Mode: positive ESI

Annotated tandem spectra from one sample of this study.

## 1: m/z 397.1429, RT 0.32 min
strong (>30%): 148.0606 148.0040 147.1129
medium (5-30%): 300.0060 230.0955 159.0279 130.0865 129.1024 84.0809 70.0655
Fragment formulas: 230.0955 C7H18FNO4P+, 84.0809 C5H10N+, 70.0655 C4H8N+. Level 4: C17H22FN4O4P | [M+H]+.

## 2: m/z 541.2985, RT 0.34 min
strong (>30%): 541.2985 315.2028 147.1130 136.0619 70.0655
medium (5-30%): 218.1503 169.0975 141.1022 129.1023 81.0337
Likely formula C24H40N6O8 ([M+H]+, ion C24H41N6O8+). Class: Polypeptides. Estimated probability 0.94.
Chance of each structure for C24H40N6O8 [M+H]+: CC(NC(=O)C1CCCN1C(=O)C(CCC(=O)O)NC(=O)C1CCCN1)C(=O)NC(CCCCN)C(=O)O (in silico), p=22%; none of these, p=78%

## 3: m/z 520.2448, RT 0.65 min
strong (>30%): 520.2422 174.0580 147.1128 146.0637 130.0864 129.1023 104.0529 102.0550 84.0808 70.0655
Peaks explained: 174.0580 C7H12NO2S+, 147.1128 C6H15N2O2+, 146.0637 C6H12NOS+, 129.1023 C6H13N2O+, 102.0550 C4H8NO2+, 84.0808 C5H10N+. Likely formula C21H37N5O8S ([M+H]+, ion C21H38N5O8S+). Estimated probability 0.98.
Chance of each structure for C21H37N5O8S [M+H]+: CSCCC(NC(C)=O)C(=O)NC(CCC(=O)O)C(=O)NC(C)C(=O)NC(CCCCN)C(=O)O (in silico), p=22%; none of these, p=78%
